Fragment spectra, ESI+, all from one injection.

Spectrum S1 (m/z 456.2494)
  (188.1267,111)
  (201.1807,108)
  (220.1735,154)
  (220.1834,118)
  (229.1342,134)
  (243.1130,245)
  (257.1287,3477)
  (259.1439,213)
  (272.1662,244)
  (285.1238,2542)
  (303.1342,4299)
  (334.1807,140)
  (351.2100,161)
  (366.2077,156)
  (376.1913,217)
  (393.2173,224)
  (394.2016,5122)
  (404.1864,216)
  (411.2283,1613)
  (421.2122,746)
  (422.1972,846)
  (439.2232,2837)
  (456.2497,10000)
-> Composition C25H34N3O5+; not identified further. (p = 0.99). tR 16.4 min.
Peak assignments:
- 243.1130 C14H15N2O2+
- 257.1287 C15H17N2O2+
- 259.1439 C15H19N2O2+
- 285.1238 C16H17N2O3+
- 303.1342 C16H19N2O4+
- 376.1913 C24H26NO3+ (loss of CH8N2O2)
- 393.2173 C24H29N2O3+ (loss of CH5NO2)
- 394.2016 C24H28NO4+ (loss of CH6N2O)
- 411.2283 C24H31N2O4+ (loss of CH3NO)
- 421.2122 C25H29N2O4+ (loss of H2O + NH3)
- 439.2232 C25H31N2O5+ (loss of NH3)
- 456.2497 precursor

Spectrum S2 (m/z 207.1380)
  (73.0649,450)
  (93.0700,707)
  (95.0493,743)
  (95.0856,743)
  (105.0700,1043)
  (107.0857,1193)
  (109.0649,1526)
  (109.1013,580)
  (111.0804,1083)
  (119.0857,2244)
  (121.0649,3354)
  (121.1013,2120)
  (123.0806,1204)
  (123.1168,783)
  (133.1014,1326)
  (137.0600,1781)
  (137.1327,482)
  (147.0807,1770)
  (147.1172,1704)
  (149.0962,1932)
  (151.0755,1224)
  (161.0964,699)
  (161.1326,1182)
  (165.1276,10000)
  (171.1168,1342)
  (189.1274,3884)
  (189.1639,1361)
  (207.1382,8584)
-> Composition C13H19O2+; not identified further. (p = 1.00). tR 16.6 min.
Peak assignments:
- 73.0649 C4H9O+
- 93.0700 C7H9+
- 95.0493 C6H7O+
- 95.0856 C7H11+
- 105.0700 C8H9+
- 107.0857 C8H11+
- 109.0649 C7H9O+ (loss of C6H10O)
- 109.1013 C8H13+ (loss of C5H6O2)
- 111.0804 C7H11O+ (loss of C6H8O)
- 119.0857 C9H11+ (loss of C4H8O2)
- 121.0649 C8H9O+ (loss of C5H10O)
- 123.0806 C8H11O+ (loss of C5H8O)
- 123.1168 C9H15+ (loss of C4H4O2)
- 133.1014 C10H13+ (loss of C3H6O2)
- 137.0600 C8H9O2+ (loss of C5H10)
- 137.1327 C10H17+ (loss of C3H2O2)
- 147.0807 C10H11O+ (loss of C3H8O)
- 147.1172 C11H15+ (loss of C2H4O2)
- 149.0962 C10H13O+ (loss of C3H6O)
- 151.0755 C9H11O2+ (loss of C4H8)
- 161.0964 C11H13O+ (loss of C2H6O)
- 161.1326 C12H17+ (loss of CH2O2)
- 165.1276 C11H17O+ (loss of C2H2O)
- 171.1168 C13H15+ (loss of 2 H2O)
- 189.1274 C13H17O+ (loss of H2O)
- 207.1382 precursor
Chance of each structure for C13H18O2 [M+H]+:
- 4-Oxo-b-ionone, CC(=O)C=CC1=C(C)C(=O)CCC1(C)C: 0.11
- 3,5,5-trimethyl-4-[(E)-3-oxobut-1-enyl]cyclohex-2-en-1-one, CC(=O)C=CC1C(C)=CC(=O)CC1(C)C: 0.06
- none of these: 0.83

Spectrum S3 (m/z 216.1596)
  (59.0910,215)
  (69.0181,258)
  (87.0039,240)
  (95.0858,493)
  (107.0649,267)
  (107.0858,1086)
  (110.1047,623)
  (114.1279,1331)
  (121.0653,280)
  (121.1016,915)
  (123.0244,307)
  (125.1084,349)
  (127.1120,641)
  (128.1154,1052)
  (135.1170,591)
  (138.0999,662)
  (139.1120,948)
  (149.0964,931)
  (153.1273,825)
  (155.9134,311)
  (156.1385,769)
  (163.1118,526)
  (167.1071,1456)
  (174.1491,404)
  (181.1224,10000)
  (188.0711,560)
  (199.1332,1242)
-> Likely formula C11H18O3 ([M+NH4]+, ion C11H22NO3+). (p = 0.97). tR 16.4 min.
Peak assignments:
- 95.0858 C7H11+
- 107.0858 C8H11+
- 127.1120 C8H15O+ (loss of C3H7NO2)
- 135.1170 C10H15+ (loss of CH7NO3)
- 139.1120 C9H15O+ (loss of C2H7NO2)
- 149.0964 C10H13O+ (loss of CH9NO2)
- 153.1273 C10H17O+ (loss of CH5NO2)
- 156.1385 C9H18NO+ (loss of C2H4O2)
- 163.1118 C11H15O+ (loss of 2 H2O + NH3)
- 167.1071 C10H15O2+ (loss of CH7NO)
- 174.1491 C9H20NO2+ (loss of C2H2O)
- 181.1224 C11H17O2+ (loss of H2O + NH3)
- 199.1332 C11H19O3+ (loss of NH3)

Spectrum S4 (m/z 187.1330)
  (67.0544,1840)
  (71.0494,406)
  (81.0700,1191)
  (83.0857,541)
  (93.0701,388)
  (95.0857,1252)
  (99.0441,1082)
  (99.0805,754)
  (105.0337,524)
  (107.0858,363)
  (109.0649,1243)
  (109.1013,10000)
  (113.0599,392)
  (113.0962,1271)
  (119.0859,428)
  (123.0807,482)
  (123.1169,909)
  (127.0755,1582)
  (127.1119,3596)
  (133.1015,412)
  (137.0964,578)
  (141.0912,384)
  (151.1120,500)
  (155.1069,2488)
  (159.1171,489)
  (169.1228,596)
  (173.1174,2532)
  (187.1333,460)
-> Composition C10H19O3+; not identified further. (p = 1.00). tR 16.4 min.
Peak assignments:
- 67.0544 C5H7+
- 71.0494 C4H7O+
- 81.0700 C6H9+
- 83.0857 C6H11+
- 95.0857 C7H11+ (loss of C3H8O3)
- 99.0441 C5H7O2+ (loss of C5H12O)
- 99.0805 C6H11O+ (loss of C4H8O2)
- 109.0649 C7H9O+ (loss of C3H10O2)
- 109.1013 C8H13+ (loss of C2H6O3)
- 113.0962 C7H13O+ (loss of C3H6O2)
- 119.0859 C9H11+ (loss of CH8O3)
- 123.0807 C8H11O+ (loss of C2H8O2)
- 123.1169 C9H15+ (loss of CH2O2 + H2O)
- 127.0755 C7H11O2+ (loss of C3H8O)
- 127.1119 C8H15O+ (loss of C2H4O2)
- 133.1015 C10H13+ (loss of 3 H2O)
- 137.0964 C9H13O+ (loss of CH6O2)
- 151.1120 C10H15O+ (loss of 2 H2O)
- 155.1069 C9H15O2+ (loss of CH4O)
- 169.1228 C10H17O2+ (loss of H2O)
- 173.1174 C9H17O3+ (loss of CH2)
- 187.1333 precursor

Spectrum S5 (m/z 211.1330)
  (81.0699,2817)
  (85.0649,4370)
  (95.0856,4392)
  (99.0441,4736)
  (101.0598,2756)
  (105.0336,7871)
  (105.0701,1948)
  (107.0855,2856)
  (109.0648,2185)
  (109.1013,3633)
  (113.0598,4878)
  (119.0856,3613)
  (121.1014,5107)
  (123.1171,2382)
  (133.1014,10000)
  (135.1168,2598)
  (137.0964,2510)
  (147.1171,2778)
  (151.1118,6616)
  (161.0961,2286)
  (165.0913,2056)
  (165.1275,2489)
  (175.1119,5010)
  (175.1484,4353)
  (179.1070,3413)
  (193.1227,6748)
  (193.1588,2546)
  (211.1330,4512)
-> Likely formula C12H18O3 ([M+H]+, ion C12H19O3+). (p = 0.77). tR 16.4 min.
Peak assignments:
- 81.0699 C6H9+
- 85.0649 C5H9O+
- 95.0856 C7H11+
- 99.0441 C5H7O2+
- 101.0598 C5H9O2+
- 105.0336 C7H5O+
- 105.0701 C8H9+
- 107.0855 C8H11+
- 109.0648 C7H9O+
- 109.1013 C8H13+
- 113.0598 C6H9O2+ (loss of C6H10O)
- 119.0856 C9H11+ (loss of C3H8O3)
- 123.1171 C9H15+ (loss of C3H4O3)
- 133.1014 C10H13+ (loss of C2H6O3)
- 135.1168 C10H15+ (loss of C2H4O3)
- 137.0964 C9H13O+ (loss of C3H6O2)
- 147.1171 C11H15+ (loss of CH2O2 + H2O)
- 151.1118 C10H15O+ (loss of C2H4O2)
- 161.0961 C11H13O+ (loss of CH6O2)
- 165.0913 C10H13O2+ (loss of C2H6O)
- 165.1275 C11H17O+ (loss of CH2O2)
- 175.1119 C12H15O+ (loss of 2 H2O)
- 179.1070 C11H15O2+ (loss of CH4O)
- 193.1227 C12H17O2+ (loss of H2O)
- 211.1330 precursor

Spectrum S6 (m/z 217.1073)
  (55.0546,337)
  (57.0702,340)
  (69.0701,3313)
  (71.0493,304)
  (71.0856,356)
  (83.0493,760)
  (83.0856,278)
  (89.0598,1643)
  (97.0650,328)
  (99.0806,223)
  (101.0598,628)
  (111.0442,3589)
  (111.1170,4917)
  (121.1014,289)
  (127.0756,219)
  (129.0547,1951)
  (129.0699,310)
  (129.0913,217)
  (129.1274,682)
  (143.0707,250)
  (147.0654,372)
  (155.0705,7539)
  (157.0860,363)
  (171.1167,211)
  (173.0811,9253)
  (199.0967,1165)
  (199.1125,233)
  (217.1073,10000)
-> Ion formula probably C10H17O5+. (p = 0.82). tR 16.3 min.
Peak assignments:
- 69.0701 C5H9+
- 83.0493 C5H7O+
- 89.0598 C4H9O2+
- 101.0598 C5H9O2+
- 111.0442 C6H7O2+
- 111.1170 C8H15+
- 129.0547 C6H9O3+ (loss of C4H8O2)
- 129.1274 C8H17O+ (loss of C2O4)
- 147.0654 C6H11O4+ (loss of C4H6O)
- 155.0705 C8H11O3+ (loss of C2H6O2)
- 173.0811 C8H13O4+ (loss of C2H4O)
- 199.0967 C10H15O4+ (loss of H2O)
- 217.1073 precursor

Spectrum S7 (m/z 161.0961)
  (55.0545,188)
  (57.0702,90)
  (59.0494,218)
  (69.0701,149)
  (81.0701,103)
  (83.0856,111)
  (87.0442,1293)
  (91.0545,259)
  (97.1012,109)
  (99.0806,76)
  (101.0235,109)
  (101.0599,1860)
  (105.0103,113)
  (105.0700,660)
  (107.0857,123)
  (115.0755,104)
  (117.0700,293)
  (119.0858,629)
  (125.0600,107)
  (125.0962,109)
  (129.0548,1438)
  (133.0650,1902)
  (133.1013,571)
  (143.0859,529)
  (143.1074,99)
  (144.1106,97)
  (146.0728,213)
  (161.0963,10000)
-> Composition C11H13O+; not identified further. (p = 0.94). tR 16.5 min.
Peak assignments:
- 55.0545 C4H7+
- 57.0702 C4H9+
- 59.0494 C3H7O+
- 69.0701 C5H9+ (loss of C6H4O)
- 81.0701 C6H9+ (loss of C5H4O)
- 91.0545 C7H7+ (loss of C4H6O)
- 105.0700 C8H9+ (loss of C3H4O)
- 107.0857 C8H11+ (loss of C3H2O)
- 117.0700 C9H9+ (loss of C2H4O)
- 119.0858 C9H11+ (loss of C2H2O)
- 133.0650 C9H9O+ (loss of C2H4)
- 133.1013 C10H13+ (loss of CO)
- 143.0859 C11H11+ (loss of H2O)
- 146.0728 C10H10O+•
- 161.0963 precursor

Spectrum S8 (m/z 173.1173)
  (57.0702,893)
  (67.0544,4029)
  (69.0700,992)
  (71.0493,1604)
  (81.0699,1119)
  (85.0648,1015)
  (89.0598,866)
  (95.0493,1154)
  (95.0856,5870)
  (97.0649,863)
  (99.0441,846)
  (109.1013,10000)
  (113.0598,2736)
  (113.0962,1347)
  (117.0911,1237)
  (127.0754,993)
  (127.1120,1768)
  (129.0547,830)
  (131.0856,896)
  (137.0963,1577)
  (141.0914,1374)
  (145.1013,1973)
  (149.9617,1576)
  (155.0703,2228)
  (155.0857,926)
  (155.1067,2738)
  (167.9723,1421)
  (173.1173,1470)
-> Composition C9H17O3+; not identified further. (p = 1.00). tR 16.6 min.
Peak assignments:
- 57.0702 C4H9+
- 67.0544 C5H7+
- 69.0700 C5H9+
- 71.0493 C4H7O+
- 81.0699 C6H9+ (loss of C3H8O3)
- 85.0648 C5H9O+ (loss of C4H8O2)
- 89.0598 C4H9O2+ (loss of C5H8O)
- 95.0493 C6H7O+ (loss of C3H10O2)
- 95.0856 C7H11+ (loss of C2H6O3)
- 97.0649 C6H9O+ (loss of C3H8O2)
- 99.0441 C5H7O2+ (loss of C4H10O)
- 109.1013 C8H13+ (loss of CH2O2 + H2O)
- 113.0598 C6H9O2+ (loss of C3H8O)
- 113.0962 C7H13O+ (loss of C2H4O2)
- 117.0911 C6H13O2+ (loss of C3H4O)
- 127.0754 C7H11O2+ (loss of C2H6O)
- 127.1120 C8H15O+ (loss of CH2O2)
- 129.0547 C6H9O3+ (loss of C3H8)
- 137.0963 C9H13O+ (loss of 2 H2O)
- 141.0914 C8H13O2+ (loss of CH4O)
- 155.1067 C9H15O2+ (loss of H2O)
- 173.1173 precursor

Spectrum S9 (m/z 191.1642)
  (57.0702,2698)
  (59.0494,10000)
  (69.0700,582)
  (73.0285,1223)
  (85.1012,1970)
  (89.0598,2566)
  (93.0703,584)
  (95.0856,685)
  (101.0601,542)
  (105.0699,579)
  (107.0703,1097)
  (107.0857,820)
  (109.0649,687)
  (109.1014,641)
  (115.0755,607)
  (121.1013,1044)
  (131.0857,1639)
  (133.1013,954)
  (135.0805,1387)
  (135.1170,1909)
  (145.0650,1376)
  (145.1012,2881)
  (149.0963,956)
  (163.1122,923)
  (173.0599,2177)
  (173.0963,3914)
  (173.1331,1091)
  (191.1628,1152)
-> Likely formula C10H22O3 ([M+H]+, ion C10H23O3+). (p = 0.94). tR 16.5 min.
Peak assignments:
- 57.0702 C4H9+
- 59.0494 C3H7O+
- 69.0700 C5H9+
- 73.0285 C3H5O2+
- 85.1012 C6H13+
- 89.0598 C4H9O2+
- 93.0703 C7H9+ (loss of C3H14O3)
- 95.0856 C7H11+ (loss of C3H12O3)
- 101.0601 C5H9O2+ (loss of C5H14O)
- 107.0703 C4H11O3+ (loss of C6H12)
- 107.0857 C8H11+ (loss of C2H12O3)
- 109.1014 C8H13+ (loss of C2H10O3)
- 191.1628 precursor

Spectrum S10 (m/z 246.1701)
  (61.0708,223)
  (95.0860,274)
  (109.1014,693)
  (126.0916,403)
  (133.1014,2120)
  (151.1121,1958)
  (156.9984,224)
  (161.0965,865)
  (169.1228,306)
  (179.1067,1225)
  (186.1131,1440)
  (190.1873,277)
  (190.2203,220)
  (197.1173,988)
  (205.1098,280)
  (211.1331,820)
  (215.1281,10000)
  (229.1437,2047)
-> Composition C12H24NO4+; not identified further. (p = 1.00). tR 16.5 min.
Peak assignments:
- 109.1014 C8H13+
- 133.1014 C10H13+
- 151.1121 C10H15O+ (loss of C2H9NO3)
- 161.0965 C11H13O+ (loss of CH11NO3)
- 179.1067 C11H15O2+ (loss of CH9NO2)
- 186.1131 C9H16NO3+ (loss of C3H8O)
- 197.1173 C11H17O3+ (loss of CH7NO)
- 211.1331 C12H19O3+ (loss of H2O + NH3)
- 215.1281 C11H19O4+ (loss of CH5N)
- 229.1437 C12H21O4+ (loss of NH3)

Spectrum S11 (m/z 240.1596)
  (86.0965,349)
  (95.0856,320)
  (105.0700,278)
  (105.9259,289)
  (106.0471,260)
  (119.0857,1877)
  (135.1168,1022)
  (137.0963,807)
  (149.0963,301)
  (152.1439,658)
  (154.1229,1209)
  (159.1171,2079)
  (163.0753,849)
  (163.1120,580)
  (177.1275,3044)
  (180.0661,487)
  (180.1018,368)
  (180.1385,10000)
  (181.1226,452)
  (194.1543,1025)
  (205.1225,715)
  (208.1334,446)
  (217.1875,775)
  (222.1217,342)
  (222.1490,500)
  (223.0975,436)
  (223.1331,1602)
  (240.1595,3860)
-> Composition C13H22NO3+; not identified further. (p = 0.99). tR 16.3 min.
Peak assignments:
- 119.0857 C9H11+
- 135.1168 C10H15+
- 137.0963 C9H13O+
- 152.1439 C10H18N+ (loss of C3H4O3)
- 154.1229 C9H16NO+ (loss of C4H6O2)
- 159.1171 C12H15+ (loss of CH7NO3)
- 163.0753 C10H11O2+ (loss of C3H11NO)
- 163.1120 C11H15O+ (loss of C2H7NO2)
- 177.1275 C12H17O+ (loss of CH5NO2)
- 180.1385 C11H18NO+ (loss of C2H4O2)
- 181.1226 C11H17O2+ (loss of C2H5NO)
- 194.1543 C12H20NO+ (loss of CH2O2)
- 205.1225 C13H17O2+ (loss of H2O + NH3)
- 208.1334 C12H18NO2+ (loss of CH4O)
- 222.1490 C13H20NO2+ (loss of H2O)
- 223.1331 C13H19O3+ (loss of NH3)
- 240.1595 precursor

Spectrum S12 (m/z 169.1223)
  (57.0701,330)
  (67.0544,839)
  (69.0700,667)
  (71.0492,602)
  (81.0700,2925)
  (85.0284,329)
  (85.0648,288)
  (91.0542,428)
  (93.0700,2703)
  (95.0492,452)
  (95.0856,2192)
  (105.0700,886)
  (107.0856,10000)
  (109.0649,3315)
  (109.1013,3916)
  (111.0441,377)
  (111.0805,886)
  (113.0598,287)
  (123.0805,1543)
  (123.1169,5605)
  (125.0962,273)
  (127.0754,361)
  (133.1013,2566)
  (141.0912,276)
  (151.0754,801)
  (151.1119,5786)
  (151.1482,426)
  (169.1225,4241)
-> Composition C10H17O2+; not identified further. (p = 1.00). tR 16.6 min.
Peak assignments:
- 67.0544 C5H7+
- 69.0700 C5H9+
- 71.0492 C4H7O+ (loss of C6H10O)
- 81.0700 C6H9+ (loss of C4H8O2)
- 91.0542 C7H7+ (loss of C3H10O2)
- 93.0700 C7H9+ (loss of C3H8O2)
- 95.0492 C6H7O+ (loss of C4H10O)
- 95.0856 C7H11+ (loss of C3H6O2)
- 105.0700 C8H9+ (loss of C2H8O2)
- 107.0856 C8H11+ (loss of C2H6O2)
- 109.0649 C7H9O+ (loss of C3H8O)
- 109.1013 C8H13+ (loss of C2H4O2)
- 111.0805 C7H11O+ (loss of C3H6O)
- 123.0805 C8H11O+ (loss of C2H6O)
- 123.1169 C9H15+ (loss of CH2O2)
- 133.1013 C10H13+ (loss of 2 H2O)
- 151.1119 C10H15O+ (loss of H2O)
- 169.1225 precursor

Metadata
Source given for the study: environmental samples
Study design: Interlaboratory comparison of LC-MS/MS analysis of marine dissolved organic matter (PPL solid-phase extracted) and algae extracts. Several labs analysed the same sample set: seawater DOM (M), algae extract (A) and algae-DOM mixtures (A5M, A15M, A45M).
Run details: extract: PPL solid-phase extraction; method: laboratory 24; material: algae extract
Project: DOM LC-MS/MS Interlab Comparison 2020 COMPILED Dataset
